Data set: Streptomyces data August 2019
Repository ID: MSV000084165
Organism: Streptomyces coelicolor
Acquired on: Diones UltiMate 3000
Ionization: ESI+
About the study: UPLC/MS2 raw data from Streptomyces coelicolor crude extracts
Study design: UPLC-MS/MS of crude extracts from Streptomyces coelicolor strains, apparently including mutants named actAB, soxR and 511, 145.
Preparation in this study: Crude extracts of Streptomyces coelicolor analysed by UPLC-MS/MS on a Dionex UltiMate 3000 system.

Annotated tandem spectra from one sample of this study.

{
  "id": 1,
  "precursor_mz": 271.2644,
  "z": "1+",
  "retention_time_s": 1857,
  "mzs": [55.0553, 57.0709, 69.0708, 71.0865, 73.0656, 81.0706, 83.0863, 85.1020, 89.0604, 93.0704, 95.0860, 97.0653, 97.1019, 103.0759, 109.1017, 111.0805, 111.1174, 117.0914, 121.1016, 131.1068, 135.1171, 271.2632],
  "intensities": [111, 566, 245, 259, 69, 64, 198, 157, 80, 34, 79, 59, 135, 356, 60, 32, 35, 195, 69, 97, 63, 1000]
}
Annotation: Ion C17H35O2+, likely [M+H]+ of C17H34O2; structure open.
Peaks: 271.2632: C17H35O2+ (precursor); 135.1171: C10H15+ (loss of C7H20O2); 131.1068: C7H15O2+ (loss of C10H20); 121.1016: C9H13+ (loss of C8H22O2); 117.0914: C6H13O2+ (loss of C11H22); 111.1174: C8H15+ (loss of C9H20O2); 111.0805: C7H11O+ (loss of C10H24O); 109.1017: C8H13+ (loss of C9H22O2); 103.0759: C5H11O2+ (loss of C12H24); 97.1019: C7H13+ (loss of C10H22O2); 97.0653: C6H9O+ (loss of C11H26O); 95.0860: C7H11+ (loss of C10H24O2); 93.0704: C7H9+ (loss of C10H26O2); 85.1020: C6H13+ (loss of C11H22O2); 83.0863: C6H11+ (loss of C11H24O2); 81.0706: C6H9+ (loss of C11H26O2); 73.0656: C4H9O+ (loss of C13H26O); 71.0865: C5H11+; 69.0708: C5H9+; 57.0709: C4H9+; 55.0553: C4H7+
Candidates for C17H34O2 [M+H]+, with the chance of each: Methyl hexadecanoate, CCCCCCCCCCCCCCCC(=O)OC: 0.38; none of these: 0.62

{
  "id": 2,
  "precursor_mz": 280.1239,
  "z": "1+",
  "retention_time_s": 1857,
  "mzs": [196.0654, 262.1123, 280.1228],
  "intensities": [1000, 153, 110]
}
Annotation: Ion C12H18N5OS+, likely [M+H]+ of C12H17N5OS; structure open.
Peaks: 280.1228: C12H18N5OS+ (precursor); 196.0654: C7H10N5S+ (loss of C5H8O)
Candidates for C12H17N5OS [M+H]+, with the chance of each: CSc1nc(NCC=C(C)CO)c2c(ncn2C)n1: 0.19; CSc1nc(NCC=C(C)CO)c2ncn(C)c2n1 (in silico): 0.06; CSc1nc(N(C)CC=C(C)CO)c2[nH]cnc2n1 (in silico): 0.04; none of these: 0.71

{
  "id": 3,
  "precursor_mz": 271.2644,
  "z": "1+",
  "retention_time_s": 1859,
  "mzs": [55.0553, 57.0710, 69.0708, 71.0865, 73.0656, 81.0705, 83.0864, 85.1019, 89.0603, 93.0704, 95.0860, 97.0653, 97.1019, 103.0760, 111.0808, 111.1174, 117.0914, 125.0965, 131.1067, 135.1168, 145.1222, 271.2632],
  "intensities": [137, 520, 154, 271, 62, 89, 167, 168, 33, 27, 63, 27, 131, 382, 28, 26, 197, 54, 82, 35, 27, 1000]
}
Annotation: Ion C17H35O2+, likely [M+H]+ of C17H34O2; structure open.
Peaks: 271.2632: C17H35O2+ (precursor); 145.1222: C8H17O2+ (loss of C9H18); 135.1168: C10H15+ (loss of C7H20O2); 131.1067: C7H15O2+ (loss of C10H20); 125.0965: C8H13O+ (loss of C9H22O); 117.0914: C6H13O2+ (loss of C11H22); 111.1174: C8H15+ (loss of C9H20O2); 111.0808: C7H11O+ (loss of C10H24O); 103.0760: C5H11O2+ (loss of C12H24); 97.1019: C7H13+ (loss of C10H22O2); 97.0653: C6H9O+ (loss of C11H26O); 95.0860: C7H11+ (loss of C10H24O2); 93.0704: C7H9+ (loss of C10H26O2); 85.1019: C6H13+ (loss of C11H22O2); 83.0864: C6H11+ (loss of C11H24O2); 81.0705: C6H9+ (loss of C11H26O2); 73.0656: C4H9O+ (loss of C13H26O); 71.0865: C5H11+; 69.0708: C5H9+; 57.0710: C4H9+; 55.0553: C4H7+
Candidates for C17H34O2 [M+H]+, with the chance of each: Methyl hexadecanoate, CCCCCCCCCCCCCCCC(=O)OC: 0.38; none of these: 0.62

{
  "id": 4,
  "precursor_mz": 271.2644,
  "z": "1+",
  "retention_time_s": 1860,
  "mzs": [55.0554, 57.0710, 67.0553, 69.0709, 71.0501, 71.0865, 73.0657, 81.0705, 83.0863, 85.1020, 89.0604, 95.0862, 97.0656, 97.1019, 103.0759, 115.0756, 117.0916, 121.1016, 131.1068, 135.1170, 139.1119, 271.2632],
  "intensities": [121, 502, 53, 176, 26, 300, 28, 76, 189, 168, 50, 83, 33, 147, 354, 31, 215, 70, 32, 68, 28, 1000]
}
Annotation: Ion C17H35O2+, likely [M+H]+ of C17H34O2; structure open. Likely class: Fatty Acyls.
Peaks: 271.2632: C17H35O2+ (precursor); 139.1119: C9H15O+ (loss of C8H20O); 135.1170: C10H15+ (loss of C7H20O2); 131.1068: C7H15O2+ (loss of C10H20); 121.1016: C9H13+ (loss of C8H22O2); 117.0916: C6H13O2+ (loss of C11H22); 115.0756: C6H11O2+ (loss of C11H24); 103.0759: C5H11O2+ (loss of C12H24); 97.1019: C7H13+ (loss of C10H22O2); 97.0656: C6H9O+ (loss of C11H26O); 95.0862: C7H11+ (loss of C10H24O2); 85.1020: C6H13+ (loss of C11H22O2); 83.0863: C6H11+ (loss of C11H24O2); 81.0705: C6H9+ (loss of C11H26O2); 73.0657: C4H9O+ (loss of C13H26O); 71.0865: C5H11+; 71.0501: C4H7O+; 69.0709: C5H9+; 67.0553: C5H7+; 57.0710: C4H9+; 55.0554: C4H7+
Candidates for C17H34O2 [M+H]+, with the chance of each: Methyl hexadecanoate, CCCCCCCCCCCCCCCC(=O)OC: 0.38; none of these: 0.62

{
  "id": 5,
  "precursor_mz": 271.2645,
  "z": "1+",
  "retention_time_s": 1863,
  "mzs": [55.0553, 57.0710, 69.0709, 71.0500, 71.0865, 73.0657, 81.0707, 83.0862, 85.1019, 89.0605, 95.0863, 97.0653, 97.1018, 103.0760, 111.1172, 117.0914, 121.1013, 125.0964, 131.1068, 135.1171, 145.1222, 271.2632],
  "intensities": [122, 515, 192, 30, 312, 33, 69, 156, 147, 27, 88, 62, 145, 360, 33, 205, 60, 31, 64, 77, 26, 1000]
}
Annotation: Ion C17H35O2+, likely [M+H]+ of C17H34O2; structure open. Likely class: Fatty Acyls.
Peaks: 271.2632: C17H35O2+ (precursor); 145.1222: C8H17O2+ (loss of C9H18); 135.1171: C10H15+ (loss of C7H20O2); 131.1068: C7H15O2+ (loss of C10H20); 125.0964: C8H13O+ (loss of C9H22O); 121.1013: C9H13+ (loss of C8H22O2); 117.0914: C6H13O2+ (loss of C11H22); 111.1172: C8H15+ (loss of C9H20O2); 103.0760: C5H11O2+ (loss of C12H24); 97.1018: C7H13+ (loss of C10H22O2); 97.0653: C6H9O+ (loss of C11H26O); 95.0863: C7H11+ (loss of C10H24O2); 85.1019: C6H13+ (loss of C11H22O2); 83.0862: C6H11+ (loss of C11H24O2); 81.0707: C6H9+ (loss of C11H26O2); 73.0657: C4H9O+ (loss of C13H26O); 71.0865: C5H11+; 71.0500: C4H7O+; 69.0709: C5H9+; 57.0710: C4H9+; 55.0553: C4H7+
Candidates for C17H34O2 [M+H]+, with the chance of each: Methyl hexadecanoate, CCCCCCCCCCCCCCCC(=O)OC: 0.38; none of these: 0.62

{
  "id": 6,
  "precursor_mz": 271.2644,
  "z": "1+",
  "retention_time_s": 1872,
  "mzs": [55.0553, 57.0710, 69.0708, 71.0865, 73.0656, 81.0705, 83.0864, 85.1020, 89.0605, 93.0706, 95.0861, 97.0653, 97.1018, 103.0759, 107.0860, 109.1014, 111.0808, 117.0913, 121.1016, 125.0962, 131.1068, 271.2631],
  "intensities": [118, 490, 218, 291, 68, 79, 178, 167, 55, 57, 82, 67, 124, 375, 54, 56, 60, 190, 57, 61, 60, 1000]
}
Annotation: Ion C17H35O2+, likely [M+H]+ of C17H34O2; structure open. Likely class: Fatty Acyls.
Peaks: 271.2631: C17H35O2+ (precursor); 131.1068: C7H15O2+ (loss of C10H20); 125.0962: C8H13O+ (loss of C9H22O); 121.1016: C9H13+ (loss of C8H22O2); 117.0913: C6H13O2+ (loss of C11H22); 111.0808: C7H11O+ (loss of C10H24O); 109.1014: C8H13+ (loss of C9H22O2); 107.0860: C8H11+ (loss of C9H24O2); 103.0759: C5H11O2+ (loss of C12H24); 97.1018: C7H13+ (loss of C10H22O2); 97.0653: C6H9O+ (loss of C11H26O); 95.0861: C7H11+ (loss of C10H24O2); 93.0706: C7H9+ (loss of C10H26O2); 85.1020: C6H13+ (loss of C11H22O2); 83.0864: C6H11+ (loss of C11H24O2); 81.0705: C6H9+ (loss of C11H26O2); 73.0656: C4H9O+ (loss of C13H26O); 71.0865: C5H11+; 69.0708: C5H9+; 57.0710: C4H9+; 55.0553: C4H7+
Candidates for C17H34O2 [M+H]+, with the chance of each: Methyl hexadecanoate, CCCCCCCCCCCCCCCC(=O)OC: 0.38; none of these: 0.62

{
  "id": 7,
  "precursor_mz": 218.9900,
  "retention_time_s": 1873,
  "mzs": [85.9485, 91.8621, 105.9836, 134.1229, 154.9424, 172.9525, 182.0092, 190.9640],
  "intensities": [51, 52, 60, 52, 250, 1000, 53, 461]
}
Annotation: Unassigned.

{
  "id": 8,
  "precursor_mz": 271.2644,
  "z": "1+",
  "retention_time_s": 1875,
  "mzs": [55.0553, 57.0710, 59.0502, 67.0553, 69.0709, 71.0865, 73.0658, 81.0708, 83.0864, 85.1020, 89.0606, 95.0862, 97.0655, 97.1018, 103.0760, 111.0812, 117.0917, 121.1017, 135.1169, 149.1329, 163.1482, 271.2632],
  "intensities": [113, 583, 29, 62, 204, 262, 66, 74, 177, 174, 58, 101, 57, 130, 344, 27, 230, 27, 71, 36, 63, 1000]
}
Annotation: Ion C17H35O2+, likely [M+H]+ of C17H34O2; structure open.
Peaks: 271.2632: C17H35O2+ (precursor); 149.1329: C11H17+ (loss of C6H18O2); 135.1169: C10H15+ (loss of C7H20O2); 121.1017: C9H13+ (loss of C8H22O2); 117.0917: C6H13O2+ (loss of C11H22); 111.0812: C7H11O+ (loss of C10H24O); 103.0760: C5H11O2+ (loss of C12H24); 97.1018: C7H13+ (loss of C10H22O2); 97.0655: C6H9O+ (loss of C11H26O); 95.0862: C7H11+ (loss of C10H24O2); 85.1020: C6H13+ (loss of C11H22O2); 83.0864: C6H11+ (loss of C11H24O2); 81.0708: C6H9+ (loss of C11H26O2); 73.0658: C4H9O+ (loss of C13H26O); 71.0865: C5H11+; 69.0709: C5H9+; 67.0553: C5H7+; 59.0502: C3H7O+; 57.0710: C4H9+; 55.0553: C4H7+
Candidates for C17H34O2 [M+H]+, with the chance of each: Methyl hexadecanoate, CCCCCCCCCCCCCCCC(=O)OC: 0.38; none of these: 0.62

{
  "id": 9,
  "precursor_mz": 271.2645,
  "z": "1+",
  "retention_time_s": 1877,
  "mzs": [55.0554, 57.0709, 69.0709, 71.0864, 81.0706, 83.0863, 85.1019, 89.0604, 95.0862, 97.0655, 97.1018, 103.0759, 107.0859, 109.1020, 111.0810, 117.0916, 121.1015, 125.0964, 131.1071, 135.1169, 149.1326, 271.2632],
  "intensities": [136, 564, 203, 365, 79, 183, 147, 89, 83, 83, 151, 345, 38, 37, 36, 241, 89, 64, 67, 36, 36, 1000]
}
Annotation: Ion C17H35O2+, likely [M+H]+ of C17H34O2; structure open.
Peaks: 271.2632: C17H35O2+ (precursor); 149.1326: C11H17+ (loss of C6H18O2); 135.1169: C10H15+ (loss of C7H20O2); 131.1071: C7H15O2+ (loss of C10H20); 125.0964: C8H13O+ (loss of C9H22O); 121.1015: C9H13+ (loss of C8H22O2); 117.0916: C6H13O2+ (loss of C11H22); 111.0810: C7H11O+ (loss of C10H24O); 109.1020: C8H13+ (loss of C9H22O2); 107.0859: C8H11+ (loss of C9H24O2); 103.0759: C5H11O2+ (loss of C12H24); 97.1018: C7H13+ (loss of C10H22O2); 97.0655: C6H9O+ (loss of C11H26O); 95.0862: C7H11+ (loss of C10H24O2); 85.1019: C6H13+ (loss of C11H22O2); 83.0863: C6H11+ (loss of C11H24O2); 81.0706: C6H9+ (loss of C11H26O2); 71.0864: C5H11+; 69.0709: C5H9+; 57.0709: C4H9+; 55.0554: C4H7+
Candidates for C17H34O2 [M+H]+, with the chance of each: Methyl hexadecanoate, CCCCCCCCCCCCCCCC(=O)OC: 0.38; none of these: 0.62

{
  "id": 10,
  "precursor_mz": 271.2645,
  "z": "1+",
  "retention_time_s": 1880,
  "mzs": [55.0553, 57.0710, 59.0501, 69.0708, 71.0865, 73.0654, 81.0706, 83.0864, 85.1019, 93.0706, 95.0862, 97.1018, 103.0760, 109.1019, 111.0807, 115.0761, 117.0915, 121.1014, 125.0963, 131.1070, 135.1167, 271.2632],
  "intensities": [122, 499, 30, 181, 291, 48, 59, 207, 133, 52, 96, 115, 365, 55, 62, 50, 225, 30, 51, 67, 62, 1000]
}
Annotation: Ion C17H35O2+, likely [M+H]+ of C17H34O2; structure open.
Peaks: 271.2632: C17H35O2+ (precursor); 135.1167: C10H15+ (loss of C7H20O2); 131.1070: C7H15O2+ (loss of C10H20); 125.0963: C8H13O+ (loss of C9H22O); 121.1014: C9H13+ (loss of C8H22O2); 117.0915: C6H13O2+ (loss of C11H22); 115.0761: C6H11O2+ (loss of C11H24); 111.0807: C7H11O+ (loss of C10H24O); 109.1019: C8H13+ (loss of C9H22O2); 103.0760: C5H11O2+ (loss of C12H24); 97.1018: C7H13+ (loss of C10H22O2); 95.0862: C7H11+ (loss of C10H24O2); 93.0706: C7H9+ (loss of C10H26O2); 85.1019: C6H13+ (loss of C11H22O2); 83.0864: C6H11+ (loss of C11H24O2); 81.0706: C6H9+ (loss of C11H26O2); 73.0654: C4H9O+ (loss of C13H26O); 71.0865: C5H11+; 69.0708: C5H9+; 59.0501: C3H7O+; 57.0710: C4H9+; 55.0553: C4H7+
Candidates for C17H34O2 [M+H]+, with the chance of each: Methyl hexadecanoate, CCCCCCCCCCCCCCCC(=O)OC: 0.38; none of these: 0.62

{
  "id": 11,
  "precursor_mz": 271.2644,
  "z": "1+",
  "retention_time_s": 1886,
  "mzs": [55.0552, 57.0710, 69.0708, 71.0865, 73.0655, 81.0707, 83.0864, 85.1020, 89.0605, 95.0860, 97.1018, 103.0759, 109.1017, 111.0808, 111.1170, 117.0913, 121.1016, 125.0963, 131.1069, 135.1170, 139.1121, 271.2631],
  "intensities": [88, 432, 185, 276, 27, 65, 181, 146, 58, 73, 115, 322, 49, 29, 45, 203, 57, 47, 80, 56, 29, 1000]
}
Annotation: Ion C17H35O2+, likely [M+H]+ of C17H34O2; structure open. Likely class: Fatty Acyls.
Peaks: 271.2631: C17H35O2+ (precursor); 139.1121: C9H15O+ (loss of C8H20O); 135.1170: C10H15+ (loss of C7H20O2); 131.1069: C7H15O2+ (loss of C10H20); 125.0963: C8H13O+ (loss of C9H22O); 121.1016: C9H13+ (loss of C8H22O2); 117.0913: C6H13O2+ (loss of C11H22); 111.1170: C8H15+ (loss of C9H20O2); 111.0808: C7H11O+ (loss of C10H24O); 109.1017: C8H13+ (loss of C9H22O2); 103.0759: C5H11O2+ (loss of C12H24); 97.1018: C7H13+ (loss of C10H22O2); 95.0860: C7H11+ (loss of C10H24O2); 85.1020: C6H13+ (loss of C11H22O2); 83.0864: C6H11+ (loss of C11H24O2); 81.0707: C6H9+ (loss of C11H26O2); 73.0655: C4H9O+ (loss of C13H26O); 71.0865: C5H11+; 69.0708: C5H9+; 57.0710: C4H9+; 55.0552: C4H7+
Candidates for C17H34O2 [M+H]+, with the chance of each: Methyl hexadecanoate, CCCCCCCCCCCCCCCC(=O)OC: 0.38; none of these: 0.62

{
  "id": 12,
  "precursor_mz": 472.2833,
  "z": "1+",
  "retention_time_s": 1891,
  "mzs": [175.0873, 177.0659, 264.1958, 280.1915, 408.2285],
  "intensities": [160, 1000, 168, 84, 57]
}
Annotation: No annotation.

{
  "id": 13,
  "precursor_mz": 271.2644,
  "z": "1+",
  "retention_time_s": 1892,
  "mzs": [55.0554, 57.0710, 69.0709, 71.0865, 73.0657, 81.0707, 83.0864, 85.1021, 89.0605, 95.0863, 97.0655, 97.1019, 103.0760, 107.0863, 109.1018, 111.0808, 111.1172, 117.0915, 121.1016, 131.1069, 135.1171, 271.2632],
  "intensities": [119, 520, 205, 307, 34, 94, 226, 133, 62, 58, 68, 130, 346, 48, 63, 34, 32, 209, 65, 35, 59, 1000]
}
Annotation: Ion C17H35O2+, likely [M+H]+ of C17H34O2; structure open.
Peaks: 271.2632: C17H35O2+ (precursor); 135.1171: C10H15+ (loss of C7H20O2); 131.1069: C7H15O2+ (loss of C10H20); 121.1016: C9H13+ (loss of C8H22O2); 117.0915: C6H13O2+ (loss of C11H22); 111.1172: C8H15+ (loss of C9H20O2); 111.0808: C7H11O+ (loss of C10H24O); 109.1018: C8H13+ (loss of C9H22O2); 107.0863: C8H11+ (loss of C9H24O2); 103.0760: C5H11O2+ (loss of C12H24); 97.1019: C7H13+ (loss of C10H22O2); 97.0655: C6H9O+ (loss of C11H26O); 95.0863: C7H11+ (loss of C10H24O2); 85.1021: C6H13+ (loss of C11H22O2); 83.0864: C6H11+ (loss of C11H24O2); 81.0707: C6H9+ (loss of C11H26O2); 73.0657: C4H9O+ (loss of C13H26O); 71.0865: C5H11+; 69.0709: C5H9+; 57.0710: C4H9+; 55.0554: C4H7+
Candidates for C17H34O2 [M+H]+, with the chance of each: Methyl hexadecanoate, CCCCCCCCCCCCCCCC(=O)OC: 0.38; none of these: 0.62

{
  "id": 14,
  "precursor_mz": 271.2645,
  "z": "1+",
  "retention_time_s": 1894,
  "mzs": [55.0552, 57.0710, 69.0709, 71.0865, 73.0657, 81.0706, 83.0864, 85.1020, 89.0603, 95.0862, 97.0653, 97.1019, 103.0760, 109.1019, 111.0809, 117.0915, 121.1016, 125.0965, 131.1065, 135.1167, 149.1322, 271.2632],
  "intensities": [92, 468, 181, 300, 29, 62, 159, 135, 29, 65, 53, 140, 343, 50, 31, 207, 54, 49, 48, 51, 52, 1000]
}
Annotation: Ion C17H35O2+, likely [M+H]+ of C17H34O2; structure open.
Peaks: 271.2632: C17H35O2+ (precursor); 135.1167: C10H15+ (loss of C7H20O2); 131.1065: C7H15O2+ (loss of C10H20); 125.0965: C8H13O+ (loss of C9H22O); 121.1016: C9H13+ (loss of C8H22O2); 117.0915: C6H13O2+ (loss of C11H22); 111.0809: C7H11O+ (loss of C10H24O); 109.1019: C8H13+ (loss of C9H22O2); 103.0760: C5H11O2+ (loss of C12H24); 97.1019: C7H13+ (loss of C10H22O2); 97.0653: C6H9O+ (loss of C11H26O); 95.0862: C7H11+ (loss of C10H24O2); 85.1020: C6H13+ (loss of C11H22O2); 83.0864: C6H11+ (loss of C11H24O2); 81.0706: C6H9+ (loss of C11H26O2); 73.0657: C4H9O+ (loss of C13H26O); 71.0865: C5H11+; 69.0709: C5H9+; 57.0710: C4H9+; 55.0552: C4H7+
Candidates for C17H34O2 [M+H]+, with the chance of each: Methyl hexadecanoate, CCCCCCCCCCCCCCCC(=O)OC: 0.38; none of these: 0.62

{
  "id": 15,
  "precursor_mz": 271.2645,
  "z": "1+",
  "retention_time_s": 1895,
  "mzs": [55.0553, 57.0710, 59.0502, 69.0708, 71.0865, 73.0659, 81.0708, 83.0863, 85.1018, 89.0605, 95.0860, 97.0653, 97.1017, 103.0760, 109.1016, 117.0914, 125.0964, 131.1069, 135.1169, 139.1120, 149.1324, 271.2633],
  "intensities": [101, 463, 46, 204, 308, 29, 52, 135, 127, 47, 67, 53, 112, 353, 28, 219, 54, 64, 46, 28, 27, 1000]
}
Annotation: Ion C17H35O2+, likely [M+H]+ of C17H34O2; structure open. Likely class: Fatty Acyls.
Peaks: 271.2633: C17H35O2+ (precursor); 149.1324: C11H17+ (loss of C6H18O2); 139.1120: C9H15O+ (loss of C8H20O); 135.1169: C10H15+ (loss of C7H20O2); 131.1069: C7H15O2+ (loss of C10H20); 125.0964: C8H13O+ (loss of C9H22O); 117.0914: C6H13O2+ (loss of C11H22); 109.1016: C8H13+ (loss of C9H22O2); 103.0760: C5H11O2+ (loss of C12H24); 97.1017: C7H13+ (loss of C10H22O2); 97.0653: C6H9O+ (loss of C11H26O); 95.0860: C7H11+ (loss of C10H24O2); 85.1018: C6H13+ (loss of C11H22O2); 83.0863: C6H11+ (loss of C11H24O2); 81.0708: C6H9+ (loss of C11H26O2); 73.0659: C4H9O+ (loss of C13H26O); 71.0865: C5H11+; 69.0708: C5H9+; 59.0502: C3H7O+; 57.0710: C4H9+; 55.0553: C4H7+
Candidates for C17H34O2 [M+H]+, with the chance of each: Methyl hexadecanoate, CCCCCCCCCCCCCCCC(=O)OC: 0.38; none of these: 0.62

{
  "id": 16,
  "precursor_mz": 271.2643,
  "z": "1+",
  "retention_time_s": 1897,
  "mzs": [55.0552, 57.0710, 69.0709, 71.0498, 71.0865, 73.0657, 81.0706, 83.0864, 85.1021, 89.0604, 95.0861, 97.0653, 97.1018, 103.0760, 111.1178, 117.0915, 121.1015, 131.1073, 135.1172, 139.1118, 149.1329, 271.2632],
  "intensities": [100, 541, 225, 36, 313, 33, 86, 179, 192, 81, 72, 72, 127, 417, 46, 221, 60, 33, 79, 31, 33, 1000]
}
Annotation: Ion C17H35O2+, likely [M+H]+ of C17H34O2; structure open. Likely class: Fatty Acyls.
Peaks: 271.2632: C17H35O2+ (precursor); 149.1329: C11H17+ (loss of C6H18O2); 139.1118: C9H15O+ (loss of C8H20O); 135.1172: C10H15+ (loss of C7H20O2); 131.1073: C7H15O2+ (loss of C10H20); 121.1015: C9H13+ (loss of C8H22O2); 117.0915: C6H13O2+ (loss of C11H22); 111.1178: C8H15+ (loss of C9H20O2); 103.0760: C5H11O2+ (loss of C12H24); 97.1018: C7H13+ (loss of C10H22O2); 97.0653: C6H9O+ (loss of C11H26O); 95.0861: C7H11+ (loss of C10H24O2); 85.1021: C6H13+ (loss of C11H22O2); 83.0864: C6H11+ (loss of C11H24O2); 81.0706: C6H9+ (loss of C11H26O2); 73.0657: C4H9O+ (loss of C13H26O); 71.0865: C5H11+; 71.0498: C4H7O+; 69.0709: C5H9+; 57.0710: C4H9+; 55.0552: C4H7+
Candidates for C17H34O2 [M+H]+, with the chance of each: Methyl hexadecanoate, CCCCCCCCCCCCCCCC(=O)OC: 0.38; none of these: 0.62

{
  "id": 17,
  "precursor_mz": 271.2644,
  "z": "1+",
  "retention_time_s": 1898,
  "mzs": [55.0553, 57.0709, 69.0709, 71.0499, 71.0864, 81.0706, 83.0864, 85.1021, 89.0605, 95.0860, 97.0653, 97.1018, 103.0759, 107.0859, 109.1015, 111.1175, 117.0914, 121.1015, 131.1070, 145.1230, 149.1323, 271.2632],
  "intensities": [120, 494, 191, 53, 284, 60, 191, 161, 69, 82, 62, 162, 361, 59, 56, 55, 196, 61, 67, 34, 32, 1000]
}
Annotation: Ion C17H35O2+, likely [M+H]+ of C17H34O2; structure open.
Peaks: 271.2632: C17H35O2+ (precursor); 145.1230: C8H17O2+ (loss of C9H18); 131.1070: C7H15O2+ (loss of C10H20); 121.1015: C9H13+ (loss of C8H22O2); 117.0914: C6H13O2+ (loss of C11H22); 111.1175: C8H15+ (loss of C9H20O2); 109.1015: C8H13+ (loss of C9H22O2); 107.0859: C8H11+ (loss of C9H24O2); 103.0759: C5H11O2+ (loss of C12H24); 97.1018: C7H13+ (loss of C10H22O2); 97.0653: C6H9O+ (loss of C11H26O); 95.0860: C7H11+ (loss of C10H24O2); 85.1021: C6H13+ (loss of C11H22O2); 83.0864: C6H11+ (loss of C11H24O2); 81.0706: C6H9+ (loss of C11H26O2); 71.0864: C5H11+; 71.0499: C4H7O+; 69.0709: C5H9+; 57.0709: C4H9+; 55.0553: C4H7+
Candidates for C17H34O2 [M+H]+, with the chance of each: Methyl hexadecanoate, CCCCCCCCCCCCCCCC(=O)OC: 0.38; none of these: 0.62

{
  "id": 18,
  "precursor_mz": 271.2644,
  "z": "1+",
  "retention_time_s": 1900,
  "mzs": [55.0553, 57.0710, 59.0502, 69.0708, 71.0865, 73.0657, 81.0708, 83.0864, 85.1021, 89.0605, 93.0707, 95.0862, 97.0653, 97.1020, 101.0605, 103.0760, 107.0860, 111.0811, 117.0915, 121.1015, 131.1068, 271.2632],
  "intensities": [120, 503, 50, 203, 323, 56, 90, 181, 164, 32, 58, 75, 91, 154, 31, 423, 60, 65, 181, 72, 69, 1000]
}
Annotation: Ion C17H35O2+, likely [M+H]+ of C17H34O2; structure open.
Peaks: 271.2632: C17H35O2+ (precursor); 131.1068: C7H15O2+ (loss of C10H20); 121.1015: C9H13+ (loss of C8H22O2); 117.0915: C6H13O2+ (loss of C11H22); 111.0811: C7H11O+ (loss of C10H24O); 107.0860: C8H11+ (loss of C9H24O2); 103.0760: C5H11O2+ (loss of C12H24); 101.0605: C5H9O2+ (loss of C12H26); 97.1020: C7H13+ (loss of C10H22O2); 97.0653: C6H9O+ (loss of C11H26O); 95.0862: C7H11+ (loss of C10H24O2); 93.0707: C7H9+ (loss of C10H26O2); 85.1021: C6H13+ (loss of C11H22O2); 83.0864: C6H11+ (loss of C11H24O2); 81.0708: C6H9+ (loss of C11H26O2); 73.0657: C4H9O+ (loss of C13H26O); 71.0865: C5H11+; 69.0708: C5H9+; 59.0502: C3H7O+; 57.0710: C4H9+; 55.0553: C4H7+
Candidates for C17H34O2 [M+H]+, with the chance of each: Methyl hexadecanoate, CCCCCCCCCCCCCCCC(=O)OC: 0.38; none of these: 0.62

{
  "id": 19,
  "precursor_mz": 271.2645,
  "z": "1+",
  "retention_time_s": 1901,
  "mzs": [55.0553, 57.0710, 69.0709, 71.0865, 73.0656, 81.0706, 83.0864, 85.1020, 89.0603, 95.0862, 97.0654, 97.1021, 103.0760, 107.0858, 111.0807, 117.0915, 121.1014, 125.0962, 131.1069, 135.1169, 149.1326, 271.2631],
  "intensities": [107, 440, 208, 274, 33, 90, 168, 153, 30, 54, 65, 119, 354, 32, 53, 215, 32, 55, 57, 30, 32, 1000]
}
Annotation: Ion C17H35O2+, likely [M+H]+ of C17H34O2; structure open.
Peaks: 271.2631: C17H35O2+ (precursor); 149.1326: C11H17+ (loss of C6H18O2); 135.1169: C10H15+ (loss of C7H20O2); 131.1069: C7H15O2+ (loss of C10H20); 125.0962: C8H13O+ (loss of C9H22O); 121.1014: C9H13+ (loss of C8H22O2); 117.0915: C6H13O2+ (loss of C11H22); 111.0807: C7H11O+ (loss of C10H24O); 107.0858: C8H11+ (loss of C9H24O2); 103.0760: C5H11O2+ (loss of C12H24); 97.1021: C7H13+ (loss of C10H22O2); 97.0654: C6H9O+ (loss of C11H26O); 95.0862: C7H11+ (loss of C10H24O2); 85.1020: C6H13+ (loss of C11H22O2); 83.0864: C6H11+ (loss of C11H24O2); 81.0706: C6H9+ (loss of C11H26O2); 73.0656: C4H9O+ (loss of C13H26O); 71.0865: C5H11+; 69.0709: C5H9+; 57.0710: C4H9+; 55.0553: C4H7+
Candidates for C17H34O2 [M+H]+, with the chance of each: Methyl hexadecanoate, CCCCCCCCCCCCCCCC(=O)OC: 0.38; none of these: 0.62

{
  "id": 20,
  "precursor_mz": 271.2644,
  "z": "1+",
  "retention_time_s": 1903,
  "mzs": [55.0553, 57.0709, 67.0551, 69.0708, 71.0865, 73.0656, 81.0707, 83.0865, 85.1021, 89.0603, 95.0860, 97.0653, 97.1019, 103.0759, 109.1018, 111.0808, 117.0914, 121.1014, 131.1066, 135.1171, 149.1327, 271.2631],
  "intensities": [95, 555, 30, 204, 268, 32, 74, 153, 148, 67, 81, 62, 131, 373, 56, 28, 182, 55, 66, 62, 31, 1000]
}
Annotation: Ion C17H35O2+, likely [M+H]+ of C17H34O2; structure open.
Peaks: 271.2631: C17H35O2+ (precursor); 149.1327: C11H17+ (loss of C6H18O2); 135.1171: C10H15+ (loss of C7H20O2); 131.1066: C7H15O2+ (loss of C10H20); 121.1014: C9H13+ (loss of C8H22O2); 117.0914: C6H13O2+ (loss of C11H22); 111.0808: C7H11O+ (loss of C10H24O); 109.1018: C8H13+ (loss of C9H22O2); 103.0759: C5H11O2+ (loss of C12H24); 97.1019: C7H13+ (loss of C10H22O2); 97.0653: C6H9O+ (loss of C11H26O); 95.0860: C7H11+ (loss of C10H24O2); 85.1021: C6H13+ (loss of C11H22O2); 83.0865: C6H11+ (loss of C11H24O2); 81.0707: C6H9+ (loss of C11H26O2); 73.0656: C4H9O+ (loss of C13H26O); 71.0865: C5H11+; 69.0708: C5H9+; 67.0551: C5H7+; 57.0709: C4H9+; 55.0553: C4H7+
Candidates for C17H34O2 [M+H]+, with the chance of each: Methyl hexadecanoate, CCCCCCCCCCCCCCCC(=O)OC: 0.38; none of these: 0.62
